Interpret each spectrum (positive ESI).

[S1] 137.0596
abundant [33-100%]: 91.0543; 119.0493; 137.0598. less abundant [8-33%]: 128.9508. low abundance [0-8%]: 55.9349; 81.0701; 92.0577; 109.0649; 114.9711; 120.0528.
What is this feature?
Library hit: Phenylacetic acid; C8H8O2; [M+H]+; O=C(O)Cc1ccccc1. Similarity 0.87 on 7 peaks. RT = 150 s.
Peaks: 81.0701 C6H9+ loss of C2O2; 91.0543 C7H7+ benzyl/tropylium; 109.0649 C7H9O+ loss of CO; 119.0493 C8H7O+ loss of H2O; 137.0598 C8H9O2+ (precursor)

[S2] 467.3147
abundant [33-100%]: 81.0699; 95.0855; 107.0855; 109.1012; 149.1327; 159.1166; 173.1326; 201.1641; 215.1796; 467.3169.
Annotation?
Composition C30H43O4+; not identified further. Confidence 0.99. RT = 279 s.
Peaks: 81.0699 C6H9+; 95.0855 C7H11+; 107.0855 C8H11+; 109.1012 C8H13+; 149.1327 C11H17+; 159.1166 C12H15+; 173.1326 C13H17+; 201.1641 C15H21+; 215.1796 C16H23+; 467.3169 C30H43O4+ (precursor)

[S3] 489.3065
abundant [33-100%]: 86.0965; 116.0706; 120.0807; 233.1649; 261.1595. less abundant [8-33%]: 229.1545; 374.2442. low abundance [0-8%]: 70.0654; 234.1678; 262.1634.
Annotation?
C26H41N4O5+; most likely C26H40N4O5 as [M+H]+. No structure assigned. Confidence 0.98. RT = 233 s.
Peaks: 70.0654 C4H8N+; 86.0965 C5H12N+; 116.0706 C5H10NO2+; 120.0807 C8H10N+; 229.1545 C11H21N2O3+; 233.1649 C14H21N2O+; 261.1595 C15H21N2O2+; 374.2442 C21H32N3O3+
Structure candidates for C26H40N4O5 [M+H]+, most likely first: CCC(C)C(N)C(=O)NC(Cc1ccccc1)C(=O)NC(C(=O)N1CCCC1C(=O)O)C(C)CC (in silico), p=0.09; CCC(C)C(N)C(=O)NC(Cc1ccccc1)C(=O)NC(CC(C)C)C(=O)N1CCCC1C(=O)O (in silico), p=0.03; CCC(C)C(NC(=O)C(Cc1ccccc1)NC(=O)C(N)CC(C)C)C(=O)N1CCCC1C(=O)O (in silico), p=0.03; none of these, p=0.85

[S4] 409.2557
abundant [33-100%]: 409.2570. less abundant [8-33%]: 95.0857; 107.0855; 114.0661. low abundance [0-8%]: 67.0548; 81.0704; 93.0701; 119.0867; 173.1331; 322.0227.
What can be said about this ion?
C21H38NaO6+; most likely C21H38O6 as [M+Na]+. No structure assigned. This ion alone may not settle the call. Confidence 0.90. RT = 316 s.
Peaks: 67.0548 C5H7+; 81.0704 C6H9+; 93.0701 C7H9+; 95.0857 C7H11+; 107.0855 C8H11+; 173.1331 C13H17+; 409.2570 C21H38NaO6+ (precursor)

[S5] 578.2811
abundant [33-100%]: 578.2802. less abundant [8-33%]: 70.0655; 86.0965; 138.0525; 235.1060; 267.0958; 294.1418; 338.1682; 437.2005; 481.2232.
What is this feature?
C25H41N5NaO9+; most likely C25H41N5O9 as [M+Na]+. No structure assigned. Confidence 0.91. RT = 159 s.
Peaks: 70.0655 C4H8N+; 86.0965 C5H12N+; 138.0525 C5H9NNaO2+; 235.1060 C10H16N2NaO3+; 267.0958 C10H16N2NaO5+; 437.2005 C18H30N4NaO7+; 578.2802 C25H41N5NaO9+ (precursor)

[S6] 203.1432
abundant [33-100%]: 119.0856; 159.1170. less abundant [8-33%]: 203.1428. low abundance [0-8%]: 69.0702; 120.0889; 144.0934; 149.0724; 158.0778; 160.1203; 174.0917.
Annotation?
Composition C14H19O+; not identified further. May be an in-source fragment. Confidence 0.99. RT = 178 s.
Peaks: 119.0856 C9H11+ loss of C5H8O; 159.1170 C12H15+ loss of C2H4O; 203.1428 C14H19O+ (precursor)

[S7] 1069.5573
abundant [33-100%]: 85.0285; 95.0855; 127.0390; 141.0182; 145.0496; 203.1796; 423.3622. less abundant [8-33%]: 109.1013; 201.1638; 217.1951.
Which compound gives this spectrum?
Soyasaponin bg, CC1=C(O)C(=O)CC(OC2CC(C)(C)CC3C4=CCC5C6(C)CCC(OC7OC(C(=O)O)C(O)C(O)C7OC7OC(CO)C(O)C(O)C7OC7OC(C)C(O)C(O)C7O)C(C)(CO)C6CCC5(C)C4(C)CCC23C)O1 or a close isomer (C54H84O21, [M+H]+). Confidence 0.90. RT = 322 s.
Peaks: 85.0285 C4H5O2+; 95.0855 C7H11+; 109.1013 C8H13+; 127.0390 C6H7O3+; 141.0182 C6H5O4+; 145.0496 C6H9O4+; 201.1638 C15H21+; 203.1796 C15H23+; 217.1951 C16H25+; 423.3622 C30H47O+
Structure candidates, most likely first: Soyasaponin bg, CC1=C(O)C(=O)CC(OC2CC(C)(C)CC3C4=CCC5C6(C)CCC(OC7OC(C(=O)O)C(O)C(O)C7OC7OC(CO)C(O)C(O)C7OC7OC(C)C(O)C(O)C7O)C(C)(CO)C6CCC5(C)C4(C)CCC23C)O1 as [M+H]+, p=0.21; Primulic acid, CC1OC(OC2C(OC3CCC4(C)C(CCC5(C)C4CC=C4C6CC(C)(C)CCC6(CO)C(O)CC45C)C3(C)C)OC(C(=O)O)C(OC3OC(COC4OC(CO)C(O)C(O)C4O)C(O)C(O)C3O)C2O)C(O)C(O)C1O as [M+H-2H2O]+, p=0.03; none of these, p=0.76

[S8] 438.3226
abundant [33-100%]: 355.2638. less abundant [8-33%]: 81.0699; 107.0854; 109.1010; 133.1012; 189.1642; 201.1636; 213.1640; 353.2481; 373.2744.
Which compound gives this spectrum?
Best ion formula, uncertain: C25H44NO5+. Confidence 0.59. RT = 299 s.
Peaks: 81.0699 C6H9+; 107.0854 C8H11+; 109.1010 C8H13+; 133.1012 C10H13+; 189.1642 C14H21+; 201.1636 C15H21+; 213.1640 C16H21+; 353.2481 C24H33O2+ loss of CH11NO3; 355.2638 C24H35O2+ loss of CH9NO3; 373.2744 C24H37O3+ loss of CH7NO2
Structure candidates for C25H43NO5 [M+H]+, most likely first: CONC1CCC2(C)C(C1)CC(O)C1C2CC(O)C2(C)C(C(C)CCC(=O)O)CCC12, p=0.17; none of these, p=0.83

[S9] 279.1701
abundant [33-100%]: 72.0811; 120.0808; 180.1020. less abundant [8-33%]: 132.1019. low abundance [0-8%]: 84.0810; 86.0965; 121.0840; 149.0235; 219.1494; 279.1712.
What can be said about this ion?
C15H23N2O3+; most likely C15H22N2O3 as [M+H]+. No structure assigned. Confidence 0.86. RT = 176 s.
Peaks: 72.0811 C4H10N+; 120.0808 C8H10N+; 132.1019 C6H14NO2+; 149.0235 C8H5O3+; 180.1020 C10H14NO2+ loss of C5H9NO; 279.1712 C15H23N2O3+ (precursor)

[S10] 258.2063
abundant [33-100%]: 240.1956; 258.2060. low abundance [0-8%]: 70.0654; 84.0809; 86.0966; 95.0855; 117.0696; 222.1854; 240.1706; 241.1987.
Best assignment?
C14H28NO3+; most likely C14H27NO3 as [M+H]+. No structure assigned. Confidence 0.72. RT = 160 s.
Peaks: 70.0654 C4H8N+; 84.0809 C5H10N+; 86.0966 C5H12N+; 117.0696 C9H9+; 222.1854 C14H24NO+ loss of 2 H2O; 240.1956 C14H26NO2+ loss of H2O; 258.2060 C14H28NO3+ (precursor)
Structure candidates for C14H27NO3 [M+H]+, most likely first: CC1NC(CCCCCCCC(=O)O)CCC1O, p=0.13; none of these, p=0.87

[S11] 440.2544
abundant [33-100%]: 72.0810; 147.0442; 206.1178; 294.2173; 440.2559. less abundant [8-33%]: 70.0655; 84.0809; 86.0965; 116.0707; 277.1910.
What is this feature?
C25H34N3O4+; most likely C25H33N3O4 as [M+H]+. No structure assigned. Confidence 0.92. RT = 176 s.
Peaks: 70.0655 C4H8N+; 72.0810 C4H10N+; 84.0809 C5H10N+; 86.0965 C5H12N+; 116.0707 C5H10NO2+; 147.0442 C9H7O2+; 206.1178 C12H16NO2+; 277.1910 C16H25N2O2+; 294.2173 C16H28N3O2+; 440.2559 C25H34N3O4+ (precursor)
Structure candidates for C25H33N3O4 [M+H]+, most likely first: O=C(C=Cc1ccc(O)cc1)NCCCCNCCCNC(=O)CCc1ccc(O)cc1 (in silico), p=0.06; NCCCCN(CCCNC(=O)CCc1ccc(O)cc1)C(=O)C=Cc1ccc(O)cc1 (in silico), p=0.04; none of these, p=0.90

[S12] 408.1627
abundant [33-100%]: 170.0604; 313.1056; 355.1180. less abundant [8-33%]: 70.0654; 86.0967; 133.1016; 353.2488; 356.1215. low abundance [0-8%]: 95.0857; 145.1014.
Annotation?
Composition C20H26NO8+; not identified further. Confidence 0.92. RT = 218 s.
Peaks: 95.0857 C7H11+; 133.1016 C10H13+; 145.1014 C11H13+; 170.0604 C11H8NO+; 313.1056 C18H17O5+ loss of C2H9NO3; 355.1180 C20H19O6+ loss of 2 H2O + NH3

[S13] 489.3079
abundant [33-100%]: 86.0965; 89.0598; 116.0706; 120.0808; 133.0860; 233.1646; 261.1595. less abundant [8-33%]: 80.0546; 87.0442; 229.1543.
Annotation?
Composition C26H41N4O5+; not identified further. Class: Polypeptides. Confidence 1.00. RT = 212 s.
Peaks: 86.0965 C5H12N+; 87.0442 C4H7O2+; 116.0706 C5H10NO2+; 120.0808 C8H10N+; 229.1543 C11H21N2O3+; 233.1646 C14H21N2O+; 261.1595 C15H21N2O2+

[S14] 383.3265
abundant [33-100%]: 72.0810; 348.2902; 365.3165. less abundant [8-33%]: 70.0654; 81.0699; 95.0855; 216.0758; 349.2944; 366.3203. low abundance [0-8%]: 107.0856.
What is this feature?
C22H43N2O3+; most likely C22H42N2O3 as [M+H]+. No structure assigned. Confidence 0.96. RT = 278 s.
Peaks: 70.0654 C4H8N+; 72.0810 C4H10N+; 81.0699 C6H9+; 95.0855 C7H11+; 107.0856 C8H11+; 348.2902 C22H38NO2+ loss of H2O + NH3; 365.3165 C22H41N2O2+ loss of H2O

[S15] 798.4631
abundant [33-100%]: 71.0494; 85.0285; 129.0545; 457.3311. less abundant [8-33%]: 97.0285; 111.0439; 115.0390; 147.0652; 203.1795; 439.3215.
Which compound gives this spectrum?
C41H68NO14+; most likely C41H64O14 as [M+NH4]+. No structure assigned. Confidence 0.98. RT = 283 s.
Peaks: 71.0494 C4H7O+; 85.0285 C4H5O2+; 97.0285 C5H5O2+; 111.0439 C6H7O2+; 115.0390 C5H7O3+; 129.0545 C6H9O3+; 147.0652 C6H11O4+; 203.1795 C15H23+; 439.3215 C29H43O3+; 457.3311 C29H45O4+
Structure candidates for C41H64O14 [M+NH4]+, most likely first: CC1OC(OC2C(OC(=O)C34CCC(C)(C)CC3C3=CCC5C6(C)CC(O)C(O)C(C)(C(=O)O)C6CCC5(C)C3(C)CC4)OCC(O)C2O)C(O)C(O)C1O (in silico), p=0.12; none of these, p=0.88

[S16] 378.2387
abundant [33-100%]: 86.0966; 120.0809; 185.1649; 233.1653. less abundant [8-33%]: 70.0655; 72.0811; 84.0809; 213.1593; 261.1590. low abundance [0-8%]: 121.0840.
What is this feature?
C20H32N3O4+; most likely C20H31N3O4 as [M+H]+. No structure assigned. Confidence 1.00. RT = 185 s.
Peaks: 70.0655 C4H8N+; 72.0811 C4H10N+; 84.0809 C5H10N+; 86.0966 C5H12N+; 120.0809 C8H10N+; 185.1649 C10H21N2O+; 213.1593 C11H21N2O2+; 233.1653 C14H21N2O+; 261.1590 C15H21N2O2+
Structure candidates for C20H31N3O4 [M+H]+, most likely first: Ile-Phe-Val, CCC(C)C(N)C(=O)NC(Cc1ccccc1)C(=O)NC(C(=O)O)C(C)C, p=0.23; Leu-Phe-Val, CC(C)CC(N)C(=O)NC(Cc1ccccc1)C(=O)NC(C(=O)O)C(C)C, p=0.05; Leu-Val-Phe, CC(C)CC(N)C(=O)NC(C(=O)NC(Cc1ccccc1)C(=O)O)C(C)C, p=0.04; none of these, p=0.68

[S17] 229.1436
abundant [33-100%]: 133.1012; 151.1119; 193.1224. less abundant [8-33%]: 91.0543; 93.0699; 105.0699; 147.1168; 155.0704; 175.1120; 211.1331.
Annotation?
Level 3: related to the [M+H]+ ion of 12-hydroxyjasmonic acid, O=C(O)CC1CCC(=O)C1CC=CCCO, with +H2 (+2.0157 Da). Likely C12H20O4, observed as [M+H]+. The scaffold is a hypothesis. RT = 166 s.
Peaks: 91.0543 C7H7+; 93.0699 C7H9+; 105.0699 C8H9+; 133.1012 C10H13+ loss of C2H8O4; 147.1168 C11H15+ loss of CH6O4; 151.1119 C10H15O+ loss of C2H6O3; 155.0704 C8H11O3+ loss of C4H10O; 175.1120 C12H15O+ loss of 3 H2O; 193.1224 C12H17O2+ loss of 2 H2O; 211.1331 C12H19O3+ loss of H2O

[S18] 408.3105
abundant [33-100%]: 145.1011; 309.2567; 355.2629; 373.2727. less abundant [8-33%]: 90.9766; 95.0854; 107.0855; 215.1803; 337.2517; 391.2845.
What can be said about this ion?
Composition C24H42NO4+; not identified further. Class: Steroids and steroid derivatives. Confidence 1.00. RT = 327 s.
Peaks: 95.0854 C7H11+; 107.0855 C8H11+; 145.1011 C11H13+; 215.1803 C16H23+; 309.2567 C23H33+ loss of CH9NO4; 337.2517 C24H33O+ loss of H9NO3; 355.2629 C24H35O2+ loss of 2 H2O + NH3; 373.2727 C24H37O3+ loss of H2O + NH3; 391.2845 C24H39O4+ loss of NH3

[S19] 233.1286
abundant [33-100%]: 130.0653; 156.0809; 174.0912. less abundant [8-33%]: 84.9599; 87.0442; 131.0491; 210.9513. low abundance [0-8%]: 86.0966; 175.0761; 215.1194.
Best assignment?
Composition C13H17N2O2+; not identified further. Confidence 0.95. RT = 167 s.
Peaks: 86.0966 C5H12N+; 87.0442 C4H7O2+; 130.0653 C9H8N+; 131.0491 C9H7O+; 156.0809 C11H10N+ loss of C2H7NO2; 174.0912 C11H12NO+ loss of C2H5NO; 175.0761 C11H11O2+ loss of C2H6N2
Structure candidates for C13H16N2O2 [M+H]+, most likely first: N-acetyl-l-tryptophanol, CC(=O)NC(CO)Cc1c[nH]c2ccccc12, p=0.15; none of these, p=0.85

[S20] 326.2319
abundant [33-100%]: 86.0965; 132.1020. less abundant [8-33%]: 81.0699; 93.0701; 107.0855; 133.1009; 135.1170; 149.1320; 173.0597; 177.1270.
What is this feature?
Composition C18H32NO4+; not identified further. Class: Carboxylic acids and derivatives. Confidence 1.00. RT = 252 s.
Peaks: 81.0699 C6H9+; 86.0965 C5H12N+; 93.0701 C7H9+; 107.0855 C8H11+; 132.1020 C6H14NO2+; 133.1009 C10H13+; 135.1170 C10H15+; 149.1320 C11H17+; 173.0597 C11H9O2+; 177.1270 C12H17O+
Structure candidates for C18H31NO4 [M+H]+, most likely first: N-<9,10-dihydrojasmonoyl>-(S)-isoleucine, CCCCCC1C(=O)CCC1CC(=O)NC(C(=O)O)C(C)CC, p=0.21; none of these, p=0.79

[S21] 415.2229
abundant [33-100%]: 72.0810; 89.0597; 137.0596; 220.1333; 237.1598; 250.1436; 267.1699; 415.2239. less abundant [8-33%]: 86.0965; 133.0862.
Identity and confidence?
C23H31N2O5+; most likely C23H30N2O5 as [M+H]+. No structure assigned. Class: Phenols. Confidence 0.96. RT = 203 s.
Peaks: 72.0810 C4H10N+; 86.0965 C5H12N+; 137.0596 C8H9O2+; 220.1333 C13H18NO2+; 237.1598 C13H21N2O2+; 250.1436 C14H20NO3+; 267.1699 C14H23N2O3+; 415.2239 C23H31N2O5+ (precursor)
Structure candidates for C23H30N2O5 [M+H]+, most likely first: COc1cc(CCC(=O)NCCCCNC(=O)CCc2ccc(O)cc2)ccc1O (in silico), p=0.21; none of these, p=0.79

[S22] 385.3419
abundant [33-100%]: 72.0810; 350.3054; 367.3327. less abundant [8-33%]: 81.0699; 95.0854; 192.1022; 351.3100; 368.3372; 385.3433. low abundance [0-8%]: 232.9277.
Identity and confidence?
C22H45N2O3+; most likely C22H44N2O3 as [M+H]+. No structure assigned. Confidence 0.96. RT = 294 s.
Peaks: 72.0810 C4H10N+; 81.0699 C6H9+; 95.0854 C7H11+; 350.3054 C22H40NO2+ loss of H2O + NH3; 367.3327 C22H43N2O2+ loss of H2O; 385.3433 C22H45N2O3+ (precursor)

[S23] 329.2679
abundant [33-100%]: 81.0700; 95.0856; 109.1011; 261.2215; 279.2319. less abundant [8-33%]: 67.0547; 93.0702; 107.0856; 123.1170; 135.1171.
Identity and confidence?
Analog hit: 8-hydroxy-8-(3-octyloxiran-2-yl)octanoic acid | CCCCCCCCC1OC1C(O)CCCCCCC(=O)O | [M+H]+ | delta +14.0157 | +CH2. So [M+H]+ of C19H36O4. The link is tentative. RT = 305 s.
Peaks: 81.0700 C6H9+; 93.0702 C7H9+; 95.0856 C7H11+; 107.0856 C8H11+; 109.1011 C8H13+; 123.1170 C9H15+; 135.1171 C10H15+; 261.2215 C18H29O+ loss of CH8O3; 279.2319 C18H31O2+ loss of CH6O2

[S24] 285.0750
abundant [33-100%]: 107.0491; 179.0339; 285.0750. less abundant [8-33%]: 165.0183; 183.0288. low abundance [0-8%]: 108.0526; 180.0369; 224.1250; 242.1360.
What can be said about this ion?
Composition C16H13O5+; not identified further. Confidence 0.96. RT = 248 s.
Peaks: 107.0491 C7H7O+; 165.0183 C8H5O4+; 179.0339 C9H7O4+; 183.0288 C8H7O5+; 285.0750 C16H13O5+ (precursor)
Structure candidates, most likely first: O=C1c2ccc3c(c2OC1Cc1ccc(O)cc1)OCO3 as [M+H]+, p=0.07; O=C1c2c(cc(O)c(O)c2O)OCC1Cc1ccc(O)cc1 as [M+H-H2O]+, p=0.04; none of these, p=0.89

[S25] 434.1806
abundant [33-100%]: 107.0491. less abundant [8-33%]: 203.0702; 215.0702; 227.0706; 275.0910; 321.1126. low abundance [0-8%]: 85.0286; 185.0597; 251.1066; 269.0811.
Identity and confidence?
C22H28NO8+; most likely C22H24O8 as [M+NH4]+. No structure assigned. Confidence 0.97. RT = 213 s.
Peaks: 85.0286 C4H5O2+; 107.0491 C7H7O+; 185.0597 C12H9O2+; 203.0702 C12H11O3+; 215.0702 C13H11O3+; 227.0706 C14H11O3+; 251.1066 C17H15O2+; 269.0811 C16H13O4+; 275.0910 C15H15O5+; 321.1126 C20H17O4+

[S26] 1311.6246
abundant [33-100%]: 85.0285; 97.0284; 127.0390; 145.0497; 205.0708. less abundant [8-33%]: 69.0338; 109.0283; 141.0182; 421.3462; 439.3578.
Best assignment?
Composition C61H99O30+; not identified further. Confidence 0.92. RT = 224 s.
Peaks: 69.0338 C4H5O+; 85.0285 C4H5O2+; 97.0284 C5H5O2+; 109.0283 C6H5O2+; 127.0390 C6H7O3+; 141.0182 C6H5O4+; 145.0497 C6H9O4+; 205.0708 C8H13O6+; 421.3462 C30H45O+; 439.3578 C30H47O2+

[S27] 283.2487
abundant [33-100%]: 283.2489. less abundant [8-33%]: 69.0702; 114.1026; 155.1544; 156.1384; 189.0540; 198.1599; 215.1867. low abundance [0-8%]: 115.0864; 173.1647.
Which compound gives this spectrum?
C15H31N4O+; most likely C15H30N4O as [M+H]+. No structure assigned. Confidence 0.97. RT = 202 s.
Peaks: 69.0702 C5H9+; 114.1026 C5H12N3+; 115.0864 C5H11N2O+; 155.1544 C9H19N2+; 156.1384 C9H18NO+; 173.1647 C9H21N2O+; 198.1599 C10H20N3O+ loss of C5H11N; 215.1867 C10H23N4O+ loss of C5H8; 283.2489 C15H31N4O+ (precursor)

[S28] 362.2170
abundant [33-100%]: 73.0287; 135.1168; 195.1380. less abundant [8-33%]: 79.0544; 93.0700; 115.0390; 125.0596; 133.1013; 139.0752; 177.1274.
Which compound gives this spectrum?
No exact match. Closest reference: 2-[2-[(Z)-pent-2-enyl]-3-[3,4,5-trihydroxy-6-(hydroxymethyl)oxan-2-yl]oxycyclopentyl]acetic acid, CCC=CCC1C(CC(=O)O)CCC1OC1OC(CO)C(O)C(O)C1O ([M+NH4]+ 392.2279), shifted by -30.0106 (-CH2O). That gives C17H28O7 ([M+NH4]+). The formula is firmer than the structure. RT = 219 s.
Peaks: 79.0544 C6H7+; 93.0700 C7H9+; 115.0390 C5H7O3+; 125.0596 C7H9O2+; 133.1013 C10H13+; 135.1168 C10H15+; 139.0752 C8H11O2+; 177.1274 C12H17O+; 195.1380 C12H19O2+

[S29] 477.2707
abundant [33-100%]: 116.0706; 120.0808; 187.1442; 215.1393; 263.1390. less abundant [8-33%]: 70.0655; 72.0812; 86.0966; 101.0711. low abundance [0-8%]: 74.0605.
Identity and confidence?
C24H37N4O6+; most likely C24H36N4O6 as [M+H]+. No structure assigned. Class: Polypeptides. Confidence 1.00. RT = 188 s.
Peaks: 70.0655 C4H8N+; 72.0812 C4H10N+; 74.0605 C3H8NO+; 86.0966 C5H12N+; 101.0711 C4H9N2O+; 116.0706 C5H10NO2+; 120.0808 C8H10N+; 187.1442 C9H19N2O2+; 215.1393 C10H19N2O3+; 263.1390 C14H19N2O3+
Structure candidates for C24H36N4O6 [M+H]+, most likely first: CCC(C)C(NC(=O)C(N)C(C)O)C(=O)NC(Cc1ccccc1)C(=O)N1CCCC1C(=O)O (in silico), p=0.19; CC(C)CC(NC(=O)C(N)C(C)O)C(=O)NC(Cc1ccccc1)C(=O)N1CCCC1C(=O)O (in silico), p=0.03; none of these, p=0.78

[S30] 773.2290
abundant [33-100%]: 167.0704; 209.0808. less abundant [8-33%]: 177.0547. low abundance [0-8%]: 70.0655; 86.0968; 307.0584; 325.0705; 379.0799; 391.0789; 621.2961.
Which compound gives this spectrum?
C37H41O18+; most likely C37H40O18 as [M+H]+. No structure assigned. Confidence 0.97. RT = 195 s.
Peaks: 167.0704 C9H11O3+; 177.0547 C10H9O3+; 209.0808 C11H13O4+; 325.0705 C18H13O6+; 379.0799 C21H15O7+

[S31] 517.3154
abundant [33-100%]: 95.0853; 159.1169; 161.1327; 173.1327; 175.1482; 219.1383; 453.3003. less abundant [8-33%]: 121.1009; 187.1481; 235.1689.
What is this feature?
C30H45O7+; most likely C30H44O7 as [M+H]+. No structure assigned. Confidence 0.96. RT = 289 s.
Peaks: 95.0853 C7H11+; 121.1009 C9H13+; 159.1169 C12H15+; 161.1327 C12H17+; 173.1327 C13H17+; 175.1482 C13H19+; 187.1481 C14H19+; 219.1383 C14H19O2+; 235.1689 C15H23O2+; 453.3003 C29H41O4+ loss of CH2O2 + H2O

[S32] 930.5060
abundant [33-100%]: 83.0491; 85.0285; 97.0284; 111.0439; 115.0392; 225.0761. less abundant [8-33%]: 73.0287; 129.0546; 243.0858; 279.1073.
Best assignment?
C46H76NO18+; most likely C46H72O18 as [M+NH4]+. No structure assigned. Class: Prenol lipids. Confidence 0.99. RT = 281 s.
Peaks: 73.0287 C3H5O2+; 83.0491 C5H7O+; 85.0285 C4H5O2+; 97.0284 C5H5O2+; 111.0439 C6H7O2+; 115.0392 C5H7O3+; 129.0546 C6H9O3+; 225.0761 C11H13O5+; 243.0858 C11H15O6+; 279.1073 C11H19O8+
Structure candidates for C46H72O18 [M+NH4]+, most likely first: CC1OC(OC2C(OC(=O)C34CCC(C)(C)CC3C3=CCC5C6(C)CC(O)C(O)C(C)(C(=O)O)C6CCC5(C)C3(C)CC4)OCC(O)C2O)C(O)C(O)C1OC1OCC(O)C(O)C1O, p=0.22; none of these, p=0.78

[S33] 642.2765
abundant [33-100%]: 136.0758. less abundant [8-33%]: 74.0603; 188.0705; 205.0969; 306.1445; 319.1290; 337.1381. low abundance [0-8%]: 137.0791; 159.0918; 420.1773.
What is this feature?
C31H40N5O10+; most likely C31H39N5O10 as [M+H]+. No structure assigned. Confidence 0.97. RT = 207 s.
Peaks: 74.0603 C3H8NO+; 136.0758 C8H10NO+; 159.0918 C10H11N2+; 188.0705 C11H10NO2+; 205.0969 C11H13N2O2+; 306.1445 C15H20N3O4+; 319.1290 C16H19N2O5+; 420.1773 C20H26N3O7+
Structure candidates for C31H39N5O10 [M+H]+, most likely first: CC(O)C(=O)NC(C(=O)NC(Cc1ccc(O)cc1)C(=O)NC(C(=O)NC(Cc1c[nH]c2ccccc12)C(=O)O)C(C)O)C(C)O (in silico), p=0.21; none of these, p=0.79

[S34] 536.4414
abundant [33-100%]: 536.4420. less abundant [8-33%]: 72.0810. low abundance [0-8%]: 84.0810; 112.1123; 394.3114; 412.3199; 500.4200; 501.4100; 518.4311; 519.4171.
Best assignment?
Composition C31H58N3O4+; not identified further. Class: Steroids and steroid derivatives. Confidence 0.99. RT = 226 s.
Peaks: 72.0810 C4H10N+; 84.0810 C5H10N+; 112.1123 C7H14N+; 500.4200 C31H54N3O2+ loss of 2 H2O; 518.4311 C31H56N3O3+ loss of H2O; 519.4171 C31H55N2O4+ loss of NH3; 536.4420 C31H58N3O4+ (precursor)

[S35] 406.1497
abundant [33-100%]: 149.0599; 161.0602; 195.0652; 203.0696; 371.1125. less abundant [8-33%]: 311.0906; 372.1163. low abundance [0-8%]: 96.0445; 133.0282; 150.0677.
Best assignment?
Composition C20H24NO8+; not identified further. Confidence 0.99. RT = 229 s.
Peaks: 133.0282 C8H5O2+; 149.0599 C9H9O2+; 161.0602 C10H9O2+; 195.0652 C10H11O4+; 203.0696 C12H11O3+; 311.0906 C18H15O5+ loss of C2H9NO3; 371.1125 C20H19O7+ loss of H2O + NH3

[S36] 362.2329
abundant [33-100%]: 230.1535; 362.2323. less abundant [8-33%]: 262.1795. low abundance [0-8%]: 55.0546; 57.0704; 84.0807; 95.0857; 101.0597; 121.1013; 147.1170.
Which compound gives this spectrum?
Composition C21H32NO4+; not identified further. Confidence 0.99. RT = 246 s.
Peaks: 55.0546 C4H7+; 57.0704 C4H9+; 84.0807 C5H10N+; 95.0857 C7H11+; 101.0597 C5H9O2+; 121.1013 C9H13+; 147.1170 C11H15+; 230.1535 C15H20NO+; 262.1795 C16H24NO2+; 362.2323 C21H32NO4+ (precursor)

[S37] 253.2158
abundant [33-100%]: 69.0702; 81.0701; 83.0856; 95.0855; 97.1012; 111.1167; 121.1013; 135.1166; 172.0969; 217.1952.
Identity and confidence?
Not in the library, but it fragments like FA 16:1 offset by -2.0157 = -H2. That gives C16H28O2 ([M+H]+). Suggests two fewer hydrogens (one more ring or double bond). The formula is firmer than the structure. RT = 275 s.
Peaks: 69.0702 C5H9+; 81.0701 C6H9+; 83.0856 C6H11+; 95.0855 C7H11+; 97.1012 C7H13+; 111.1167 C8H15+; 121.1013 C9H13+; 135.1166 C10H15+; 217.1952 C16H25+ loss of 2 H2O

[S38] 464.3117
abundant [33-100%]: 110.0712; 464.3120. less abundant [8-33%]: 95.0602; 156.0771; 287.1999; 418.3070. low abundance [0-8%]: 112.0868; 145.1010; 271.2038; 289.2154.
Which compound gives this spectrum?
Composition C25H42N3O5+; not identified further. Class: Carboxylic acids and derivatives. Confidence 0.98. RT = 265 s.
Peaks: 95.0602 C5H7N2+; 110.0712 C5H8N3+; 112.0868 C5H10N3+; 145.1010 C11H13+; 156.0771 C6H10N3O2+; 287.1999 C19H27O2+; 289.2154 C19H29O2+; 418.3070 C24H40N3O3+ loss of CH2O2; 464.3120 C25H42N3O5+ (precursor)

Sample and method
Species: Mus musculus
MS platform: Q Exactive
Preparation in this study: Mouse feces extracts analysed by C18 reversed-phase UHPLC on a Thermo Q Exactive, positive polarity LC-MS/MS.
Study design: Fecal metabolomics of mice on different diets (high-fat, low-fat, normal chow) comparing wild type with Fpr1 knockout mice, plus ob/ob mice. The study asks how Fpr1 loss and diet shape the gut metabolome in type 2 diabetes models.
Material: feces
Genotype: Fpr1 knockout
Medium: normal chow diet
Dataset: SEED - Fpr1
Tags: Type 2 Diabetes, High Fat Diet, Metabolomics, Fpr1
